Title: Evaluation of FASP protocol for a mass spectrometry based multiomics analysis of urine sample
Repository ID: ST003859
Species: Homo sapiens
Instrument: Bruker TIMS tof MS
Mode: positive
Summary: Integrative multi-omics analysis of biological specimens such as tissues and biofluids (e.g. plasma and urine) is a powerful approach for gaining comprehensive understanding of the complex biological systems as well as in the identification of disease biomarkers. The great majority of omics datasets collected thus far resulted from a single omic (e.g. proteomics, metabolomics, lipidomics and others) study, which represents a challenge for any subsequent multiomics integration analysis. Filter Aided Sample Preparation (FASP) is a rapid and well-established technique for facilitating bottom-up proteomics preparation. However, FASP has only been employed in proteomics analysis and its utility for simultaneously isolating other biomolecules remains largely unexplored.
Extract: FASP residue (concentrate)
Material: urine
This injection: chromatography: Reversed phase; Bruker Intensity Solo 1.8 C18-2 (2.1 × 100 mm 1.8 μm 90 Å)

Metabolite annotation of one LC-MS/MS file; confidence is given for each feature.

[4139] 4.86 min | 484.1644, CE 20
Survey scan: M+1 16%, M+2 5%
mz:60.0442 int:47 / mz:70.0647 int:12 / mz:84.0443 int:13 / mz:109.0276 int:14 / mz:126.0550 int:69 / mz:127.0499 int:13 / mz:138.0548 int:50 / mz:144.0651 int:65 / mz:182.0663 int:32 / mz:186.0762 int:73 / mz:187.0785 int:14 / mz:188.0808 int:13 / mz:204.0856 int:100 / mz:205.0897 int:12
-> Composition C18H30NO14+; not identified further.
Fragment ions: 204.0856: C8H14NO5+; 186.0762: C8H12NO4+; 144.0651: C6H10NO3+; 138.0548: C7H8NO2+; 126.0550: C6H8NO2+; 109.0276: C6H5O2+; 84.0443: C4H6NO+; 70.0647: C4H8N+; 60.0442: C2H6NO+

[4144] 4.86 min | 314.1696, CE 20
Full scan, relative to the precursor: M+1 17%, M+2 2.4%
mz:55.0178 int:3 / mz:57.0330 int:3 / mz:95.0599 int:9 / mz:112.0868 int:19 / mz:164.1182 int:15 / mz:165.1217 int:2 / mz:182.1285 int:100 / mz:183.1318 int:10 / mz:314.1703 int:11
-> Likely formula C14H23N3O5 ([M+H]+, ion C14H24N3O5+).
Fragment ions: 314.1703: precursor; 182.1285: C9H16N3O+; 164.1182: C9H14N3+; 112.0868: C5H10N3+; 95.0599: C5H7N2+

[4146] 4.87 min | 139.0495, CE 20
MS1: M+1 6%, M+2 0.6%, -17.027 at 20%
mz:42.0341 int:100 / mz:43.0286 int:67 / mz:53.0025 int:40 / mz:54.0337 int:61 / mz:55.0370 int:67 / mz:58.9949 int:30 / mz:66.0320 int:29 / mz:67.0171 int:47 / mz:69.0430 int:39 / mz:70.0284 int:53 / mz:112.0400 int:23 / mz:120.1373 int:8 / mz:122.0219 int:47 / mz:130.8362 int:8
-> Composition C6H7N2O2+; not identified further.
Fragment ions: 70.0284: C3H4NO+ (loss of C3H3NO); 67.0171: C4H3O+ (loss of C2H4N2O); 54.0337: C3H4N+ (loss of C3H3NO2); 53.0025: C3HO+ (loss of C3H6N2O); 42.0341: C2H4N+ (loss of C4H3NO2)

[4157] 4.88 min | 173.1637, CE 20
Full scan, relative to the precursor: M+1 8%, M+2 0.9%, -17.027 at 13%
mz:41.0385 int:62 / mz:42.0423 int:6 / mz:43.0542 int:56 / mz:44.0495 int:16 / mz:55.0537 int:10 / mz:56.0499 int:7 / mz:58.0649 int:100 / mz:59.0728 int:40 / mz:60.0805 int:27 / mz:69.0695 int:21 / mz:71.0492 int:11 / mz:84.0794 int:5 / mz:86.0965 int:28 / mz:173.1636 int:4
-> Composition C9H21N2O+; not identified further.
Fragment ions: 173.1636: precursor; 86.0965: C5H12N+ (loss of C4H9NO); 71.0492: C4H7O+; 69.0695: C5H9+; 60.0805: C3H10N+; 58.0649: C3H8N+; 56.0499: C3H6N+; 55.0537: C4H7+; 44.0495: C2H6N+; 43.0542: C3H7+; 41.0385: C3H5+

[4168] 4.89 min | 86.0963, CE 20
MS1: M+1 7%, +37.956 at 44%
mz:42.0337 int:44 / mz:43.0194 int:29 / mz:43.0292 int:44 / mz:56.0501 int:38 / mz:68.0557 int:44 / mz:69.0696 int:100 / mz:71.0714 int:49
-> Composition C5H12N+; not identified further. Possibly formed in the source.
Fragment ions: 69.0696: C5H9+ (loss of NH3); 56.0501: C3H6N+ (loss of C2H6); 42.0337: C2H4N+ (loss of C3H8)

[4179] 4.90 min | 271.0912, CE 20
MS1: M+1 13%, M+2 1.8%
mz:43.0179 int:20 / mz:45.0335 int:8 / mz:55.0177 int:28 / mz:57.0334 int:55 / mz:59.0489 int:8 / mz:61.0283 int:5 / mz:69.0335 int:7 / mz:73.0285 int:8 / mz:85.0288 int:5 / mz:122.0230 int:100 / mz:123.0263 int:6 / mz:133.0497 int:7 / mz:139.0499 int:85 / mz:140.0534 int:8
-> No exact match. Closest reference: 5-Methyluridine, Cc1cn(C2OC(CO)C(O)C2O)c(=O)[nH]c1=O ([M+H]+ 259.0925), shifted by +12.0000 (+C). 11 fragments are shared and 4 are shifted. Formula C11H14N2O6, [M+H]+. Treat the relationship as a lead only.
Fragment ions: 139.0499: C6H7N2O2+; 122.0230: C6H4NO2+; 85.0288: C4H5O2+; 73.0285: C3H5O2+; 69.0335: C4H5O+; 61.0283: C2H5O2+; 59.0489: C3H7O+; 57.0334: C3H5O+; 55.0177: C3H3O+; 45.0335: C2H5O+; 43.0179: C2H3O+

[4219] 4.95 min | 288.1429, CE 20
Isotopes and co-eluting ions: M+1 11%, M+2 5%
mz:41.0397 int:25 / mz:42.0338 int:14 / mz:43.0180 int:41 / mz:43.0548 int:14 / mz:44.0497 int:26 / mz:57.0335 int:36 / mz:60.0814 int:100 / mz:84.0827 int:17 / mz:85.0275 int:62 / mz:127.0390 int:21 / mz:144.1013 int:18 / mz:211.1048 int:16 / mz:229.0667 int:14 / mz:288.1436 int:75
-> Composition C13H22NO6+; not identified further.
Fragment ions: 288.1436: precursor; 144.1013: C7H14NO2+; 127.0390: C6H7O3+; 85.0275: C4H5O2+; 60.0814: C3H10N+; 57.0335: C3H5O+; 44.0497: C2H6N+; 43.0548: C3H7+; 43.0180: C2H3O+; 42.0338: C2H4N+

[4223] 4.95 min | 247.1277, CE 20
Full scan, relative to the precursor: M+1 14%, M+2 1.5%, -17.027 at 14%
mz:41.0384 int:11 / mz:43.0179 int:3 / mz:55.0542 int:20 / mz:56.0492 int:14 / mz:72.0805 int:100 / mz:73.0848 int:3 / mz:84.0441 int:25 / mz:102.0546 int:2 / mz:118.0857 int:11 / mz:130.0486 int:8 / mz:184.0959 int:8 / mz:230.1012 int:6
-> Composition C10H19N2O5+; not identified further.
Fragment ions: 230.1012: C10H16NO5+ (loss of NH3); 184.0959: C9H14NO3+ (loss of CH5NO2); 130.0486: C5H8NO3+; 118.0857: C5H12NO2+; 84.0441: C4H6NO+; 72.0805: C4H10N+; 56.0492: C3H6N+; 55.0542: C4H7+; 41.0384: C3H5+

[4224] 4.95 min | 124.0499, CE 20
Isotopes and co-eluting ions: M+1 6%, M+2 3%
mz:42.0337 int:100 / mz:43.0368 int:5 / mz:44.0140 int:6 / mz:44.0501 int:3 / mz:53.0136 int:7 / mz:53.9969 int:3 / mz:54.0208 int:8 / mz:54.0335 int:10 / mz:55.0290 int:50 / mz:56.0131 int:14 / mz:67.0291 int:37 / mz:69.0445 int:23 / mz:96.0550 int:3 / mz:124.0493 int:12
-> Likely formula C5H5N3O ([M+H]+, ion C5H6N3O+).
Fragment ions: 124.0493: precursor; 69.0445: C3H5N2+ (loss of C2HNO); 67.0291: C3H3N2+ (loss of C2H3NO); 56.0131: C2H2NO+ (loss of C3H4N2); 55.0290: C2H3N2+ (loss of C3H3NO); 54.0335: C3H4N+ (loss of C2H2N2O); 53.0136: C2HN2+ (loss of C3H5NO); 42.0337: C2H4N+ (loss of C3H2N2O)

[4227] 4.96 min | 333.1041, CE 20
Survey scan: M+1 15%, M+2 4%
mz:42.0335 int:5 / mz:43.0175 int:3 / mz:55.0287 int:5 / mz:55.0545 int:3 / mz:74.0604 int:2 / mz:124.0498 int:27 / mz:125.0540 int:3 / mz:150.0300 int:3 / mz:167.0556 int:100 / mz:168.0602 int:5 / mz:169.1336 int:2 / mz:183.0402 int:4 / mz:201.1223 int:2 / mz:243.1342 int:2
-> Composition C12H13N8O4+; not identified further.
Fragment ions: 167.0556: C6H7N4O2+; 124.0498: C5H6N3O+; 55.0287: C2H3N2+; 42.0335: C2H4N+

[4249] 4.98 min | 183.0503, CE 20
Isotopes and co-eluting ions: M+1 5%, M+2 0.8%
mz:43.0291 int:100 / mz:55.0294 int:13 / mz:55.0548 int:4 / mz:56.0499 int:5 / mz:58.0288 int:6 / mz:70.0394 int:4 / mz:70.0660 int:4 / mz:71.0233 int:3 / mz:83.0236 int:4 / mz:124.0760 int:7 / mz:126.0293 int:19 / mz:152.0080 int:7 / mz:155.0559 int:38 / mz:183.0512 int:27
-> Composition C6H7N4O3+; not identified further.
Fragment ions: 183.0512: precursor; 155.0559: C5H7N4O2+ (loss of CO); 126.0293: C4H4N3O2+ (loss of C2H3NO); 58.0288: C2H4NO+; 56.0499: C3H6N+; 55.0294: C2H3N2+

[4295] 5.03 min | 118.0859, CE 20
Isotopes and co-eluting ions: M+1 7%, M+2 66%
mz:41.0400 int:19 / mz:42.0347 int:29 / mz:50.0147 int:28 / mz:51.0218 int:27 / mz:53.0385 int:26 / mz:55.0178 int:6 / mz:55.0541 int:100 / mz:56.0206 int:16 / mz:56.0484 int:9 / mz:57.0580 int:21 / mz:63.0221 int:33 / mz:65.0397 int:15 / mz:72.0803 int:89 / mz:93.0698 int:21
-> Composition C5H12NO2+; not identified further. Possibly formed in the source.
Fragment ions: 72.0803: C4H10N+ (loss of CH2O2); 56.0484: C3H6N+ (loss of C2H6O2); 55.0541: C4H7+ (loss of CH5NO2); 55.0178: C3H3O+ (loss of C2H9NO); 53.0385: C4H5+ (loss of CH7NO2); 51.0218: C4H3+ (loss of CH9NO2); 50.0147: C4H2+•; 42.0347: C2H4N+ (loss of C3H8O2)

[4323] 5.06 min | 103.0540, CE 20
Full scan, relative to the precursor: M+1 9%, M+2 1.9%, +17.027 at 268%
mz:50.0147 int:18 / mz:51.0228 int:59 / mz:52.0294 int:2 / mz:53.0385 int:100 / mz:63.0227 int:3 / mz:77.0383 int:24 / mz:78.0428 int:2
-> Best ion formula, uncertain: C8H7+.
Fragment ions: 77.0383: C6H5+ (loss of C2H2); 53.0385: C4H5+ (loss of C4H2); 51.0228: C4H3+ (loss of C4H4); 50.0147: C4H2+•

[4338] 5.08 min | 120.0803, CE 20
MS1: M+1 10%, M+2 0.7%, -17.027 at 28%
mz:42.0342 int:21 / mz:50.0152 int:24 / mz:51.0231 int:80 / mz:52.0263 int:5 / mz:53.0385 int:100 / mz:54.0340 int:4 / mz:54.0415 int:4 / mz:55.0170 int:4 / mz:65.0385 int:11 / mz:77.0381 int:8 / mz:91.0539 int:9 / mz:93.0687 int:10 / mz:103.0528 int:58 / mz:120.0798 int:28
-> Composition C8H10N+; not identified further.
Fragment ions: 120.0798: precursor; 103.0528: C8H7+ (loss of NH3); 93.0687: C7H9+ (loss of HCN); 91.0539: C7H7+ (loss of CH3N); 77.0381: C6H5+ (loss of C2H5N); 65.0385: C5H5+ (loss of C3H5N); 54.0340: C3H4N+ (loss of C5H6); 53.0385: C4H5+ (loss of C4H5N); 51.0231: C4H3+ (loss of C4H7N); 50.0152: C4H2+•; 42.0342: C2H4N+ (loss of C6H6)

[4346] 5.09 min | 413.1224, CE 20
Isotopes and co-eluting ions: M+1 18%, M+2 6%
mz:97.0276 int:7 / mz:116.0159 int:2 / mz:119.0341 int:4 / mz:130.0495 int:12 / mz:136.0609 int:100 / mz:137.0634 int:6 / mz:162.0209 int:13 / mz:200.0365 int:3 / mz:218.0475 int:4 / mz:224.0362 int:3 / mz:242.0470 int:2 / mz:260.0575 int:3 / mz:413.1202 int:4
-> Likely formula C15H20N6O6S ([M+H]+, ion C15H21N6O6S+). Likely class: 5'-deoxyribonucleosides.
Fragment ions: 413.1202: precursor; 218.0475: C8H12NO4S+; 162.0209: C5H8NO3S+; 136.0609: C5H6N5+; 130.0495: C5H8NO3+; 97.0276: C5H5O2+
Ranked candidates for C15H20N6O6S [M+H]+: CC(=O)NC(CSCC1OC(n2cnc3c(N)ncnc32)C(O)C1O)C(=O)O (in silico), p=22%; other, p=78%

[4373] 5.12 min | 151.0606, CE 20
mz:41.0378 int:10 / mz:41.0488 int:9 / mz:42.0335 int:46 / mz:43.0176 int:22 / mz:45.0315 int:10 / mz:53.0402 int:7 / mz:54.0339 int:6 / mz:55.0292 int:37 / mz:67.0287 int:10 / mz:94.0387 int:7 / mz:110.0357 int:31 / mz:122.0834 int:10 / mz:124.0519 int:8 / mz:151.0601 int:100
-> Composition C6H7N4O+; not identified further.
Fragment ions: 151.0601: precursor; 94.0387: C4H4N3+ (loss of C2H3NO); 67.0287: C3H3N2+ (loss of C3H4N2O); 55.0292: C2H3N2+ (loss of C4H4N2O); 54.0339: C3H4N+ (loss of C3H3N3O); 43.0176: C2H3O+; 42.0335: C2H4N+; 41.0378: C3H5+

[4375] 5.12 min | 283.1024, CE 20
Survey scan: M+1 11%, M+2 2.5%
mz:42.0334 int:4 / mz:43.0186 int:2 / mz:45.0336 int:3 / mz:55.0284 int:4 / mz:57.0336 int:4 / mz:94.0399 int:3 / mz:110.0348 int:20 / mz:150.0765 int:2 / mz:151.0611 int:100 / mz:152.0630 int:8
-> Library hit: 1-Methylinosine; C11H14N4O5; [M+H]+; Cn1cnc2c(ncn2C2OC(CO)C(O)C2O)c1=O.
Fragment ions: 151.0611: C6H7N4O+; 110.0348: C4H4N3O+; 94.0399: C4H4N3+; 57.0336: C3H5O+; 55.0284: C2H3N2+; 42.0334: C2H4N+

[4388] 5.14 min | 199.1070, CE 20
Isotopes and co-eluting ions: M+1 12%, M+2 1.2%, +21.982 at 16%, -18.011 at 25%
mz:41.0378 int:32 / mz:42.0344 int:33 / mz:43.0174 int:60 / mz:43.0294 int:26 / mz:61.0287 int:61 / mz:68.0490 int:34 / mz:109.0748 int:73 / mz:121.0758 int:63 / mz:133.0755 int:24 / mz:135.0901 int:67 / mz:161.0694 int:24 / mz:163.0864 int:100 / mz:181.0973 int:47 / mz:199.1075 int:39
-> Likely formula C9H14N2O3 ([M+H]+, ion C9H15N2O3+). Likely class: Diazines.
Fragment ions: 199.1075: precursor; 181.0973: C9H13N2O2+ (loss of H2O); 163.0864: C9H11N2O+ (loss of 2 H2O); 133.0755: C8H9N2+ (loss of CH6O3); 121.0758: C7H9N2+ (loss of C2H6O3); 109.0748: C6H9N2+ (loss of C3H6O3); 68.0490: C4H6N+; 61.0287: C2H5O2+; 43.0174: C2H3O+; 42.0344: C2H4N+; 41.0378: C3H5+
Ranked candidates for C9H14N2O3 [M+H]+: 2-Methyl-3-(2',3',4'-trihydroxybutyl)pyrazine, Cc1nccnc1CC(O)C(O)CO, p=34%; 4-(6-methylpyrazin-2-yl)butane-1,2,3-triol, Cc1cncc(CC(O)C(O)CO)n1, p=7%; other, p=59%

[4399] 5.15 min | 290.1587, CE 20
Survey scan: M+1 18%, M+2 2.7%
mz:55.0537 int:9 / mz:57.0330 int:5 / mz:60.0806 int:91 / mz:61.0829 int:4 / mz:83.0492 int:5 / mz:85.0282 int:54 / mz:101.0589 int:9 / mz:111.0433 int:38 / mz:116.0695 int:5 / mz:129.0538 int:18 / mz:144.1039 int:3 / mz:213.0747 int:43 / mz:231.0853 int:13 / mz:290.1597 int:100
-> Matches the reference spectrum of CAR 6:1;O2: C13H23NO6, ion [M+H]+.
Fragment ions: 290.1597: precursor; 231.0853: C10H15O6+ (loss of C3H9N); 213.0747: C10H13O5+ (loss of C3H11NO); 129.0538: C6H9O3+; 111.0433: C6H7O2+; 101.0589: C5H9O2+; 85.0282: C4H5O2+; 83.0492: C5H7O+; 60.0806: C3H10N+; 57.0330: C3H5O+; 55.0537: C4H7+

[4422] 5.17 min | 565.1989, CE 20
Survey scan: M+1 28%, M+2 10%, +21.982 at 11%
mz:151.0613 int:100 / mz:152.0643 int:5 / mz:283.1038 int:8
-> Composition C22H29N8O10+; not identified further.
Fragment ions: 283.1038: C12H11N8O+; 151.0613: C6H7N4O+
Ranked candidates for C11H14N4O5 [2M+H]+: 6-O-methylinosine, COc1ncnc2c1ncn2C1OC(CO)C(O)C1O, p=30%; 1-Methylinosine, Cn1cnc2c(ncn2C2OC(CO)C(O)C2O)c1=O, p=12%; dehydrocoformycin, O=C1CNC=Nc2c1ncn2C1OC(CO)C(O)C1O, p=3%; other, p=55%
